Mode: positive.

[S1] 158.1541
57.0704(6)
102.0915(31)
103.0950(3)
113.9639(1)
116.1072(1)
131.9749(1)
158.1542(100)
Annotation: C9H20NO+; most likely C9H19NO as [M+H]+. No structure assigned. RT = 4.3 min.
Peak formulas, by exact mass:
57.0704 C4H9+ (C5H11NO lost)
102.0915 C5H12NO+ (C4H8 lost)
158.1542 C9H20NO+ (precursor)

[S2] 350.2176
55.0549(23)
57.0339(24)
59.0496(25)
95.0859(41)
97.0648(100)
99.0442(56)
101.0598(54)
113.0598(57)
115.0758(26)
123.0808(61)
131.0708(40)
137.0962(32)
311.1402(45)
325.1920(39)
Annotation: C16H32NO7+; most likely C16H28O7 as [M+NH4]+. No structure assigned. RT = 4.3 min.
Peak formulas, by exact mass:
55.0549 C4H7+
57.0339 C3H5O+
59.0496 C3H7O+
95.0859 C7H11+
97.0648 C6H9O+
99.0442 C5H7O2+
101.0598 C5H9O2+
113.0598 C6H9O2+
115.0758 C6H11O2+
131.0708 C6H11O3+
137.0962 C9H13O+

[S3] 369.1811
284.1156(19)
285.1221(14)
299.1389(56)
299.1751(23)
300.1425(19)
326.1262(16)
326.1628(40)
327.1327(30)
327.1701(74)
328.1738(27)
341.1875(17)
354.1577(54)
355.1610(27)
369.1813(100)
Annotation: C21H25N2O4+; most likely C21H24N2O4 as [M+H]+. No structure assigned. RT = 4.3 min.
Peak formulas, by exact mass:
284.1156 C16H16N2O3+•
299.1389 C17H19N2O3+ (C4H6O lost)
299.1751 C18H23N2O2+ (C3H2O2 lost)
326.1262 C18H18N2O4+•
326.1628 C19H22N2O3+•
327.1701 C19H23N2O3+ (C2H2O lost)
341.1875 C20H25N2O3+ (CO lost)
354.1577 C20H22N2O4+•
369.1813 C21H25N2O4+ (precursor)

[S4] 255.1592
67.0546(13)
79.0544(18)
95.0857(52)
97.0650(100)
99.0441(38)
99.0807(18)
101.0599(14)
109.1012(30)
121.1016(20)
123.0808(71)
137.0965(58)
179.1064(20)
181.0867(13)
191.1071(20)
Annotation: Ion formula C14H23O4+; adduct and structure open. RT = 4.3 min.
Peak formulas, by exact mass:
67.0546 C5H7+ (C9H16O4 lost)
79.0544 C6H7+ (C8H16O4 lost)
95.0857 C7H11+ (C7H12O4 lost)
97.0650 C6H9O+ (C8H14O3 lost)
99.0441 C5H7O2+ (C9H16O2 lost)
99.0807 C6H11O+ (C8H12O3 lost)
101.0599 C5H9O2+ (C9H14O2 lost)
109.1012 C8H13+ (C6H10O4 lost)
121.1016 C9H13+ (C5H10O4 lost)
137.0965 C9H13O+ (C5H10O3 lost)
179.1064 C11H15O2+ (C3H8O2 lost)
181.0867 C10H13O3+ (C4H10O lost)
191.1071 C12H15O2+ (C2H8O2 lost)

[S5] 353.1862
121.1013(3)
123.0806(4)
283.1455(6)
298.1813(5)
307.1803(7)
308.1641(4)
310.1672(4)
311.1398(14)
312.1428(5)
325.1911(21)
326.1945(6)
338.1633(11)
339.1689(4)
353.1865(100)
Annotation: C21H25N2O3+; most likely C21H24N2O3 as [M+H]+. No structure assigned. RT = 4.3 min.
Peak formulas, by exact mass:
121.1013 C9H13+
283.1455 C17H19N2O2+ (C4H6O lost)
298.1813 C19H24NO2+ (C2HNO lost)
307.1803 C20H23N2O+ (CH2O2 lost)
308.1641 C20H22NO2+ (CH3NO lost)
310.1672 C19H22N2O2+•
311.1398 C18H19N2O3+ (C3H6 lost)
325.1911 C20H25N2O2+ (CO lost)
338.1633 C20H22N2O3+•
353.1865 C21H25N2O3+ (precursor)

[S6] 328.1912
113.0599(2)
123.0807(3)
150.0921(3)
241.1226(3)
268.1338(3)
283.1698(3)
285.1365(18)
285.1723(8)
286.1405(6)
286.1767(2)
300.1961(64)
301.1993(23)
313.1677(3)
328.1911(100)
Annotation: Ion formula C20H26NO3+; adduct and structure open. RT = 4.4 min.
Peak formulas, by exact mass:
150.0921 C9H12NO+ (C11H14O2 lost)
241.1226 C16H17O2+ (C4H9NO lost)
268.1338 C17H18NO2+ (C3H8O lost)
283.1698 C19H23O2+ (CH3NO lost)
285.1365 C17H19NO3+•
285.1723 C18H23NO2+•
300.1961 C19H26NO2+ (CO lost)
328.1911 C20H26NO3+ (precursor)

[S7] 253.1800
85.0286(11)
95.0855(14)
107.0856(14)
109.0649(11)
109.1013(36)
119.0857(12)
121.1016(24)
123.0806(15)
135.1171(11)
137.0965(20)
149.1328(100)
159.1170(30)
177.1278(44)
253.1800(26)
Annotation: C15H25O3+; most likely C15H24O3 as [M+H]+. No structure assigned. RT = 4.4 min.
Peak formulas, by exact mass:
85.0286 C4H5O2+ (C11H20O lost)
95.0855 C7H11+ (C8H14O3 lost)
107.0856 C8H11+ (C7H14O3 lost)
109.0649 C7H9O+ (C8H16O2 lost)
109.1013 C8H13+ (C7H12O3 lost)
119.0857 C9H11+ (C6H14O3 lost)
121.1016 C9H13+ (C6H12O3 lost)
135.1171 C10H15+ (C5H10O3 lost)
137.0965 C9H13O+ (C6H12O2 lost)
149.1328 C11H17+ (C4H8O3 lost)
159.1170 C12H15+ (C3H10O3 lost)
177.1278 C12H17O+ (C3H8O2 lost)
253.1800 C15H25O3+ (precursor)

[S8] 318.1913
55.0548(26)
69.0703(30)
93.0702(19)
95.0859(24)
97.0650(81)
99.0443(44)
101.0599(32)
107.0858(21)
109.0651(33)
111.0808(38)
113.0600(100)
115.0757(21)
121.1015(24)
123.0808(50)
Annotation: Ion formula C15H28NO6+; adduct and structure open. RT = 4.4 min.
Peak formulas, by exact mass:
55.0548 C4H7+
69.0703 C5H9+
93.0702 C7H9+
95.0859 C7H11+
97.0650 C6H9O+
99.0443 C5H7O2+
101.0599 C5H9O2+
107.0858 C8H11+
109.0651 C7H9O+
111.0808 C7H11O+
113.0600 C6H9O2+
115.0757 C6H11O2+
121.1015 C9H13+ (C6H15NO6 lost)

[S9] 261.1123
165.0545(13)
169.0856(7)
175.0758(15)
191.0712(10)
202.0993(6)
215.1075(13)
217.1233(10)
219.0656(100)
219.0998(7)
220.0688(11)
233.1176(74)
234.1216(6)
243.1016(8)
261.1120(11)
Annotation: Ion formula C15H17O4+; adduct and structure open. RT = 4.4 min.
Peak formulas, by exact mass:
165.0545 C9H9O3+ (C6H8O lost)
169.0856 C9H13O3+ (C6H4O lost)
175.0758 C11H11O2+ (C4H6O2 lost)
191.0712 C11H11O3+ (C4H6O lost)
215.1075 C14H15O2+ (CH2O2 lost)
217.1233 C14H17O2+ (CO2 lost)
219.0656 C12H11O4+ (C3H6 lost)
233.1176 C14H17O3+ (CO lost)
243.1016 C15H15O3+ (H2O lost)
261.1120 C15H17O4+ (precursor)

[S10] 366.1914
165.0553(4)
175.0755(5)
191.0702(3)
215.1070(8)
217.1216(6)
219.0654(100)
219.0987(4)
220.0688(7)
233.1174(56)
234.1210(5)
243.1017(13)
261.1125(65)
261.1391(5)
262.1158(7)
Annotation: C19H28NO6+; most likely C19H24O6 as [M+NH4]+. No structure assigned. RT = 4.4 min.
Peak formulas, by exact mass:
175.0755 C11H11O2+ (C8H17NO4 lost)
215.1070 C14H15O2+ (C5H13NO4 lost)
219.0654 C12H11O4+ (C7H17NO2 lost)
233.1174 C14H17O3+ (C5H11NO3 lost)
261.1125 C15H17O4+ (C4H11NO2 lost)

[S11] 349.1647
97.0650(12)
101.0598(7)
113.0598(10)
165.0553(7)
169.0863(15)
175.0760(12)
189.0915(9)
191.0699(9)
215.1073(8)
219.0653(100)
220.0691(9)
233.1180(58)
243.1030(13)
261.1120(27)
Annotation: Ion formula C19H25O6+; adduct and structure open. RT = 4.4 min.
Peak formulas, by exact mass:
97.0650 C6H9O+
101.0598 C5H9O2+
113.0598 C6H9O2+
165.0553 C9H9O3+ (C10H16O3 lost)
169.0863 C9H13O3+ (C10H12O3 lost)
175.0760 C11H11O2+ (C8H14O4 lost)
189.0915 C12H13O2+ (C7H12O4 lost)
191.0699 C11H11O3+ (C8H14O3 lost)
215.1073 C14H15O2+ (C5H10O4 lost)
219.0653 C12H11O4+ (C7H14O2 lost)
233.1180 C14H17O3+ (C5H8O3 lost)
243.1030 C15H15O3+ (C4H10O3 lost)
261.1120 C15H17O4+ (C4H8O2 lost)

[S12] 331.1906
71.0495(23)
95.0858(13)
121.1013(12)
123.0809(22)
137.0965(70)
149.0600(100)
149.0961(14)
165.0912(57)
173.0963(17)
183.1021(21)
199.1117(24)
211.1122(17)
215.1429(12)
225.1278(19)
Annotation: Ion formula C20H27O4+; adduct and structure open. RT = 4.5 min.
Peak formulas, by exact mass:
71.0495 C4H7O+
95.0858 C7H11+
121.1013 C9H13+
137.0965 C9H13O+ (C11H14O3 lost)
149.0600 C9H9O2+ (C11H18O2 lost)
149.0961 C10H13O+ (C10H14O3 lost)
165.0912 C10H13O2+ (C10H14O2 lost)
173.0963 C12H13O+ (C8H14O3 lost)
183.1021 C10H15O3+ (C10H12O lost)
199.1117 C14H15O+ (C6H12O3 lost)
211.1122 C15H15O+ (C5H12O3 lost)
215.1429 C15H19O+ (C5H8O3 lost)
225.1278 C16H17O+ (C4H10O3 lost)

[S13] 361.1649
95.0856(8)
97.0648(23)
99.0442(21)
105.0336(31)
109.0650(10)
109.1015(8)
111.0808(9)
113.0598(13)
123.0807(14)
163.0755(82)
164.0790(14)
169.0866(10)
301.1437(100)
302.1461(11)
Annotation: Ion formula C20H25O6+; adduct and structure open. RT = 4.5 min.
Peak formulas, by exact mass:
95.0856 C7H11+
97.0648 C6H9O+
99.0442 C5H7O2+
105.0336 C7H5O+
109.0650 C7H9O+
109.1015 C8H13+
111.0808 C7H11O+
113.0598 C6H9O2+
163.0755 C10H11O2+ (C10H14O4 lost)
169.0866 C9H13O3+ (C11H12O3 lost)
301.1437 C18H21O4+ (C2H4O2 lost)

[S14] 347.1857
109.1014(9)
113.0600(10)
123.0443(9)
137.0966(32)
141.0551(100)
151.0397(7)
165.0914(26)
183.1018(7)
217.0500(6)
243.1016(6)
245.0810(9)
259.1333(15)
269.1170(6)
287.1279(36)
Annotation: Ion formula C20H27O5+; adduct and structure open. RT = 4.5 min.
Peak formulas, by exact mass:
109.1014 C8H13+
113.0600 C6H9O2+
123.0443 C7H7O2+
137.0966 C9H13O+
141.0551 C7H9O3+
151.0397 C8H7O3+ (C12H20O2 lost)
165.0914 C10H13O2+ (C10H14O3 lost)
183.1018 C10H15O3+ (C10H12O2 lost)
217.0500 C12H9O4+ (C8H18O lost)
243.1016 C15H15O3+ (C5H12O2 lost)
245.0810 C14H13O4+ (C6H14O lost)
259.1333 C16H19O3+ (C4H8O2 lost)
269.1170 C17H17O3+ (C3H10O2 lost)
287.1279 C17H19O4+ (C3H8O lost)

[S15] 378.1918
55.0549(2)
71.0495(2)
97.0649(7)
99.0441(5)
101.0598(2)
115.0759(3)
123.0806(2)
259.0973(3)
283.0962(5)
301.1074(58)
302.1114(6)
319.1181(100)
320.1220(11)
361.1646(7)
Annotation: C20H28NO6+; most likely C20H24O6 as [M+NH4]+. No structure assigned. RT = 4.6 min.
Peak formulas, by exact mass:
97.0649 C6H9O+
99.0441 C5H7O2+
283.0962 C17H15O4+ (C3H13NO2 lost)
301.1074 C17H17O5+ (C3H11NO lost)
319.1181 C17H19O6+ (C3H9N lost)
361.1646 C20H25O6+ (NH3 lost)

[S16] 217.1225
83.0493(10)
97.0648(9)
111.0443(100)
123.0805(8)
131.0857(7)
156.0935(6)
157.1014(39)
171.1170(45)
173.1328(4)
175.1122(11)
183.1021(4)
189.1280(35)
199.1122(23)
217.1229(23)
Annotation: Ion formula C14H17O2+; adduct and structure open. RT = 4.6 min.
Peak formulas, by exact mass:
83.0493 C5H7O+ (C9H10O lost)
97.0648 C6H9O+ (C8H8O lost)
111.0443 C6H7O2+ (C8H10 lost)
131.0857 C10H11+ (C4H6O2 lost)
157.1014 C12H13+ (C2H4O2 lost)
171.1170 C13H15+ (CH2O2 lost)
173.1328 C13H17+ (CO2 lost)
175.1122 C12H15O+ (C2H2O lost)
189.1280 C13H17O+ (CO lost)
199.1122 C14H15O+ (H2O lost)
217.1229 C14H17O2+ (precursor)

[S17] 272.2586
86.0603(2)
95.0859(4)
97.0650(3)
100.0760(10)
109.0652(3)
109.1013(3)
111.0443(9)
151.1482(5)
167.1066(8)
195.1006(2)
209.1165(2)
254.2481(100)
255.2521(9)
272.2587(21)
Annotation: C16H34NO2+; most likely C16H33NO2 as [M+H]+. No structure assigned. RT = 4.6 min.
Possible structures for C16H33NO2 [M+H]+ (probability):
CCCCCCCCCCCCN1CCOC(O)C1 (in silico): 11%
something else: 89%
Peak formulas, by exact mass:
100.0760 C5H10NO+ (C11H24O lost)
254.2481 C16H32NO+ (H2O lost)
272.2587 C16H34NO2+ (precursor)

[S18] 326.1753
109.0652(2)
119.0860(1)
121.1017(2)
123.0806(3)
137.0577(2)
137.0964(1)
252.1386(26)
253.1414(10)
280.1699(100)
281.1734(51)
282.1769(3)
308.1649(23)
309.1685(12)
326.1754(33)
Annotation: Ion formula C20H24NO3+; adduct and structure open. RT = 4.6 min.
Peak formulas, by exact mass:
252.1386 C17H18NO+ (C3H6O2 lost)
280.1699 C19H22NO+ (CH2O2 lost)
308.1649 C20H22NO2+ (H2O lost)
326.1754 C20H24NO3+ (precursor)

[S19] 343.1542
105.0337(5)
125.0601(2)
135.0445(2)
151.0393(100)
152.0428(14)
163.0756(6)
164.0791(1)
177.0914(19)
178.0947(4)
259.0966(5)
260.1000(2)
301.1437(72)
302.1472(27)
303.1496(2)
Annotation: Ion formula C20H23O5+; adduct and structure open. Class: Benzene and substituted derivatives. RT = 4.7 min.
Peak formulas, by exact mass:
105.0337 C7H5O+
151.0393 C8H7O3+ (C12H16O2 lost)
163.0756 C10H11O2+ (C10H12O3 lost)
177.0914 C11H13O2+ (C9H10O3 lost)
259.0966 C15H15O4+ (C5H8O lost)
301.1437 C18H21O4+ (C2H2O lost)

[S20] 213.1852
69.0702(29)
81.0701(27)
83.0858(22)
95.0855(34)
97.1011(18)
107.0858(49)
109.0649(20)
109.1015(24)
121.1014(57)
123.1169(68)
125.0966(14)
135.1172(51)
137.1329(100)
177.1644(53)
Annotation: C13H25O2+; most likely C13H24O2 as [M+H]+. No structure assigned. RT = 4.7 min.
Peak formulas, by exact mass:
69.0702 C5H9+ (C8H16O2 lost)
81.0701 C6H9+ (C7H16O2 lost)
83.0858 C6H11+ (C7H14O2 lost)
95.0855 C7H11+ (C6H14O2 lost)
97.1011 C7H13+ (C6H12O2 lost)
107.0858 C8H11+ (C5H14O2 lost)
109.0649 C7H9O+ (C6H16O lost)
109.1015 C8H13+ (C5H12O2 lost)
123.1169 C9H15+ (C4H10O2 lost)
125.0966 C8H13O+ (C5H12O lost)
135.1172 C10H15+ (C3H10O2 lost)
137.1329 C10H17+ (C3H8O2 lost)
177.1644 C13H21+ (2 H2O lost)

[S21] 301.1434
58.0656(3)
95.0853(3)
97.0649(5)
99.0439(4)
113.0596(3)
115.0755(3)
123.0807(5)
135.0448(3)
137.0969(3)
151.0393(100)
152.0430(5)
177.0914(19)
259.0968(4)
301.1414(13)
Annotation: C18H21O4+; most likely C18H20O4 as [M+H]+. No structure assigned. Class: Benzene and substituted derivatives. RT = 4.7 min.
Peak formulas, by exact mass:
97.0649 C6H9O+
151.0393 C8H7O3+ (C10H14O lost)
177.0914 C11H13O2+ (C7H8O2 lost)
259.0968 C15H15O4+ (C3H6 lost)
301.1414 C18H21O4+ (precursor)

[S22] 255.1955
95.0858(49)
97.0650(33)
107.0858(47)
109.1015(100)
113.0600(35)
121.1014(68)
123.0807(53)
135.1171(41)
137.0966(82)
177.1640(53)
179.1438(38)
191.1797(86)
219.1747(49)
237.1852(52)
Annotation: Ion formula C15H27O3+; adduct and structure open. RT = 4.7 min.
Peak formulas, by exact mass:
95.0858 C7H11+ (C8H16O3 lost)
97.0650 C6H9O+ (C9H18O2 lost)
107.0858 C8H11+ (C7H16O3 lost)
109.1015 C8H13+ (C7H14O3 lost)
113.0600 C6H9O2+ (C9H18O lost)
121.1014 C9H13+ (C6H14O3 lost)
135.1171 C10H15+ (C5H12O3 lost)
137.0966 C9H13O+ (C6H14O2 lost)
177.1640 C13H21+ (C2H6O3 lost)
179.1438 C12H19O+ (C3H8O2 lost)
191.1797 C14H23+ (CH2O2 + H2O lost)
219.1747 C15H23O+ (2 H2O lost)
237.1852 C15H25O2+ (H2O lost)

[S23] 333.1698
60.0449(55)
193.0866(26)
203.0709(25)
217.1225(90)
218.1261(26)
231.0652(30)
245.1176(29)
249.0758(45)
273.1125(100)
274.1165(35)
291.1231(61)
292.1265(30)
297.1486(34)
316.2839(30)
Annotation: C19H25O5+; most likely C19H24O5 as [M+H]+. No structure assigned. RT = 4.7 min.
Peak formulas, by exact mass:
193.0866 C11H13O3+ (C8H12O2 lost)
203.0709 C12H11O3+ (C7H14O2 lost)
217.1225 C14H17O2+ (C5H8O3 lost)
231.0652 C13H11O4+ (C6H14O lost)
245.1176 C15H17O3+ (C4H8O2 lost)
249.0758 C13H13O5+ (C6H12 lost)
273.1125 C16H17O4+ (C3H8O lost)
291.1231 C16H19O5+ (C3H6 lost)
297.1486 C19H21O3+ (2 H2O lost)

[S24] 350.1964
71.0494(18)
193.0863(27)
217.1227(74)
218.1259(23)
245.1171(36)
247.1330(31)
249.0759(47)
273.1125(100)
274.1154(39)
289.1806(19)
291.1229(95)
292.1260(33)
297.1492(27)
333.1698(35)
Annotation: C19H28NO5+; most likely C19H24O5 as [M+NH4]+. No structure assigned. RT = 4.8 min.
Peak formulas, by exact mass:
71.0494 C4H7O+
193.0863 C11H13O3+ (C8H15NO2 lost)
217.1227 C14H17O2+ (C5H11NO3 lost)
245.1171 C15H17O3+ (C4H11NO2 lost)
247.1330 C15H19O3+ (C4H9NO2 lost)
249.0759 C13H13O5+ (C6H15N lost)
273.1125 C16H17O4+ (C3H11NO lost)
289.1806 C18H25O3+ (CH3NO2 lost)
291.1229 C16H19O5+ (C3H9N lost)
297.1492 C19H21O3+ (2 H2O + NH3 lost)
333.1698 C19H25O5+ (NH3 lost)

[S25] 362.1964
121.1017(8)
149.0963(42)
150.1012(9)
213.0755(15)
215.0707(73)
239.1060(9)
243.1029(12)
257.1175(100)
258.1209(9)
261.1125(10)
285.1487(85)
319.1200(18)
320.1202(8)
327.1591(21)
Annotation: C20H28NO5+; most likely C20H24O5 as [M+NH4]+. No structure assigned. RT = 4.8 min.
Peak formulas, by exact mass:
121.1017 C9H13+
149.0963 C10H13O+
213.0755 C10H13O5+ (C10H15N lost)
215.0707 C13H11O3+ (C7H17NO2 lost)
243.1029 C15H15O3+ (C5H13NO2 lost)
257.1175 C16H17O3+ (C4H11NO2 lost)
261.1125 C15H17O4+ (C5H11NO lost)
285.1487 C18H21O3+ (C2H7NO2 lost)
327.1591 C20H23O4+ (H2O + NH3 lost)

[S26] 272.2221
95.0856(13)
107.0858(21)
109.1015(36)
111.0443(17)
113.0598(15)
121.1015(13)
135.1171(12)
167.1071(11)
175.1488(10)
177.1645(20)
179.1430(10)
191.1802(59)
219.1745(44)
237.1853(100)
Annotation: C15H30NO3+; most likely C15H26O3 as [M+NH4]+. No structure assigned. RT = 4.8 min.
Peak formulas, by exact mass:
95.0856 C7H11+ (C8H19NO3 lost)
107.0858 C8H11+ (C7H19NO3 lost)
109.1015 C8H13+ (C7H17NO3 lost)
111.0443 C6H7O2+ (C9H23NO lost)
113.0598 C6H9O2+ (C9H21NO lost)
121.1015 C9H13+ (C6H17NO3 lost)
135.1171 C10H15+ (C5H15NO3 lost)
175.1488 C13H19+ (C2H11NO3 lost)
177.1645 C13H21+ (C2H9NO3 lost)
179.1430 C12H19O+ (C3H11NO2 lost)
191.1802 C14H23+ (CH7NO3 lost)
219.1745 C15H23O+ (2 H2O + NH3 lost)
237.1853 C15H25O2+ (H2O + NH3 lost)

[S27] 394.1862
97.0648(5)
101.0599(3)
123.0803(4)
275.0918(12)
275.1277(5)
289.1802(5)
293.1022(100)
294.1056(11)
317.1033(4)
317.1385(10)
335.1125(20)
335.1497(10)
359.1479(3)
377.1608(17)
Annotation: C20H28NO7+; most likely C20H24O7 as [M+NH4]+. No structure assigned. RT = 4.8 min.
Peak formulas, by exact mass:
97.0648 C6H9O+
275.0918 C15H15O5+ (C5H13NO2 lost)
275.1277 C16H19O4+ (C4H9NO3 lost)
289.1802 C18H25O3+ (C2H3NO4 lost)
293.1022 C15H17O6+ (C5H11NO lost)
317.1385 C18H21O5+ (C2H7NO2 lost)
335.1125 C17H19O7+ (C3H9N lost)
335.1497 C18H23O6+ (C2H5NO lost)
377.1608 C20H25O7+ (NH3 lost)

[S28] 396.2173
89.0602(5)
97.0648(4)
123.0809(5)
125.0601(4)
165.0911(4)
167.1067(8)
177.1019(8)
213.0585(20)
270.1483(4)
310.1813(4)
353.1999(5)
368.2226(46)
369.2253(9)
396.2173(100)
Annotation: Ion formula C24H30NO4+; adduct and structure open. RT = 4.8 min.
Peak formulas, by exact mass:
97.0648 C6H9O+
125.0601 C7H9O2+
165.0911 C10H13O2+
167.1067 C10H15O2+
310.1813 C20H24NO2+ (C4H6O2 lost)
353.1999 C22H27NO3+•
368.2226 C23H30NO3+ (CO lost)
396.2173 C24H30NO4+ (precursor)

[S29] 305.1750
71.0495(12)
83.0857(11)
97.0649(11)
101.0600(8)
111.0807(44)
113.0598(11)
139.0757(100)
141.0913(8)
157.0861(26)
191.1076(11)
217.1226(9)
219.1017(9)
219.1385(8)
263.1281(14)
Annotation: Ion formula C18H25O4+; adduct and structure open. RT = 4.9 min.
Peak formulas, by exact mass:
71.0495 C4H7O+
83.0857 C6H11+
97.0649 C6H9O+
101.0600 C5H9O2+
111.0807 C7H11O+ (C11H14O3 lost)
113.0598 C6H9O2+ (C12H16O2 lost)
139.0757 C8H11O2+ (C10H14O2 lost)
141.0913 C8H13O2+ (C10H12O2 lost)
157.0861 C8H13O3+ (C10H12O lost)
191.1076 C12H15O2+ (C6H10O2 lost)
217.1226 C14H17O2+ (C4H8O2 lost)
219.1017 C13H15O3+ (C5H10O lost)
219.1385 C14H19O2+ (C4H6O2 lost)
263.1281 C15H19O4+ (C3H6 lost)

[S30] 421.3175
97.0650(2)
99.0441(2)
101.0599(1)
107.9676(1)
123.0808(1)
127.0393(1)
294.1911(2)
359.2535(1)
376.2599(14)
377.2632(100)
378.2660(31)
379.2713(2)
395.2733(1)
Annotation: No confident match or formula. RT = 4.9 min

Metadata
Source: Homo sapiens
Acquired on: Q Exactive
Preparation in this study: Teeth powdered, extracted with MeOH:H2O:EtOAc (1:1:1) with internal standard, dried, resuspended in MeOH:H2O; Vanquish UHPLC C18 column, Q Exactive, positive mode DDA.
Material: tooth crown (enamel and dentin)
Treatment: peroxymonosulfate bleaching
Method: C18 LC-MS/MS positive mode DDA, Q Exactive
Title: phase 3 300 human teeth samples
